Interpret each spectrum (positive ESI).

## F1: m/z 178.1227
178.1227 999 <precursor>
150.0268 26
120.0525 56
119.0492 492 <C8H7O+ (C3H9N lost)>
91.0543 159 <C7H7+ (C4H9NO lost)>
Assignment: The ion is C11H16NO+. RT = 9.3 min.
Chance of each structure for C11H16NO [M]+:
  trimethyl(phenacyl)azanium, C[N+](C)(C)CC(=O)c1ccccc1 51%
  not listed 49%

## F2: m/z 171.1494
171.1493 999 <precursor>
148.9772 613
142.1466 334
130.9664 264
130.1593 53
130.0612 397
125.9611 129
113.1078 104 <C6H13N2+ (C3H6O lost)>
107.9505 111
106.9631 66
101.1155 51
100.1121 673 <C6H14N+ (C3H5NO lost)>
89.9399 77
89.0710 841 <C3H9N2O+ (C6H10 lost)>
88.9527 226
83.0856 115 <C6H11+ (C3H8N2O lost)>
Assignment: Likely formula C9H18N2O ([M+H]+, ion C9H19N2O+). RT = 9.3 min.
Chance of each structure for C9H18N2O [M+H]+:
  2-amino-N-cyclohexylpropanamide, CC(N)C(=O)NC1CCCCC1 20%
  1-Cyclohexyl-3-ethylurea, CCNC(=O)NC1CCCCC1 8%
  not listed 72%

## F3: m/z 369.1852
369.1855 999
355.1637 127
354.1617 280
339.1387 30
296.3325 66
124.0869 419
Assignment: Unassigned. RT = 9.4 min

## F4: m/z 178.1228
178.1227 999 <precursor>
120.0526 54
119.0492 487 <C8H7O+ (C3H9N lost)>
91.0543 163 <C7H7+ (C4H9NO lost)>
Assignment: The ion is C11H16NO+. RT = 9.4 min

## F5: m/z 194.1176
194.1176 999 <precursor>
136.0475 52
135.0441 535 <C8H7O2+ (C3H9N lost)>
107.0491 39 <C7H7O+ (C4H9NO lost)>
Assignment: The ion is C11H16NO2+. RT = 9.4 min

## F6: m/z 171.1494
171.1494 999 <precursor>
148.9772 511
142.1467 341
130.9665 186
130.0612 456
125.9610 82
113.1074 107 <C6H13N2+ (C3H6O lost)>
109.1013 53 <C8H13+ (CH6N2O lost)>
107.9505 77
106.9633 65
100.1122 603 <C6H14N+ (C3H5NO lost)>
89.9399 89
89.0711 759 <C3H9N2O+ (C6H10 lost)>
88.9528 217
83.0858 172 <C6H11+ (C3H8N2O lost)>
Assignment: Likely formula C9H18N2O ([M+H]+, ion C9H19N2O+). RT = 9.4 min.
Chance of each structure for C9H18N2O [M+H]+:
  2-amino-N-cyclohexylpropanamide, CC(N)C(=O)NC1CCCCC1 20%
  1-Cyclohexyl-3-ethylurea, CCNC(=O)NC1CCCCC1 8%
  not listed 72%

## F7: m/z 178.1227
178.1227 999 <precursor>
120.0525 61
119.0492 495 <C8H7O+ (C3H9N lost)>
91.0543 142 <C7H7+ (C4H9NO lost)>
Assignment: The ion is C11H16NO+. RT = 9.5 min

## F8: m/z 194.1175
194.1176 999 <precursor>
136.0473 60
135.0440 543 <C8H7O2+ (C3H9N lost)>
107.0491 38 <C7H7O+ (C4H9NO lost)>
Assignment: The ion is C11H16NO2+. RT = 9.5 min

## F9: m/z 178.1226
178.1227 999 <precursor>
120.0526 57
119.0492 477 <C8H7O+ (C3H9N lost)>
91.0543 159 <C7H7+ (C4H9NO lost)>
Assignment: The ion is C11H16NO+. RT = 9.6 min

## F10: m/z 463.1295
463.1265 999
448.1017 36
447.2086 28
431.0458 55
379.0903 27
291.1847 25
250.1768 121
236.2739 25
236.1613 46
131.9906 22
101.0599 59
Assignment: Not annotated. RT = 9.6 min

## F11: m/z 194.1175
194.1176 999 <precursor>
136.0475 52
135.0441 540 <C8H7O2+ (C3H9N lost)>
107.0491 39 <C7H7O+ (C4H9NO lost)>
Assignment: The ion is C11H16NO2+. RT = 9.6 min

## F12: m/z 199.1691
158.1541 57
146.9613 58
128.9508 76
112.1201 106
111.1169 999 <C8H15+ (C4H8O2 lost)>
83.0857 64 <C6H11+ (C6H12O2 lost)>
Assignment: The ion is C12H23O2+. RT = 9.7 min

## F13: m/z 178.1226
178.1227 999 <precursor>
120.0525 55
119.0492 508 <C8H7O+ (C3H9N lost)>
91.0543 155 <C7H7+ (C4H9NO lost)>
Assignment: The ion is C11H16NO+. RT = 9.7 min

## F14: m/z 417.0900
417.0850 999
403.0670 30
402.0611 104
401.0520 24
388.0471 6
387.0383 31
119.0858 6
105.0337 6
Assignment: Unknown. RT = 9.7 min

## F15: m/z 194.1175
194.1176 999 <precursor>
167.0705 203
149.0599 51 <C9H9O2+ (C2H7N lost)>
136.0474 58
135.0441 580 <C8H7O2+ (C3H9N lost)>
123.0803 27 <C8H11O+ (C3H5NO lost)>
107.0491 45 <C7H7O+ (C4H9NO lost)>
95.0492 170 <C6H7O+ (C5H9NO lost)>
Assignment: The ion is C11H16NO2+. RT = 9.7 min

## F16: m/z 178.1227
178.1227 999 <precursor>
120.0525 52
119.0492 487 <C8H7O+ (C3H9N lost)>
91.0543 159 <C7H7+ (C4H9NO lost)>
Assignment: The ion is C11H16NO+. RT = 9.8 min

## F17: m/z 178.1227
178.1227 999 <precursor>
120.0525 51
119.0492 491 <C8H7O+ (C3H9N lost)>
91.0543 166 <C7H7+ (C4H9NO lost)>
Assignment: The ion is C11H16NO+. RT = 9.9 min

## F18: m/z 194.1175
194.1174 999 <precursor>
167.0703 202
149.0597 55 <C9H9O2+ (C2H7N lost)>
136.0473 67
135.0439 519 <C8H7O2+ (C3H9N lost)>
107.0493 47 <C7H7O+ (C4H9NO lost)>
95.0491 143 <C6H7O+ (C5H9NO lost)>
Assignment: The ion is C11H16NO2+. RT = 9.9 min

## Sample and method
MS platform: Q Exactive
Sample: run type: blank; method: positive mode
Dataset: Marine DOM Hawaii K-Bay Survey
Tags: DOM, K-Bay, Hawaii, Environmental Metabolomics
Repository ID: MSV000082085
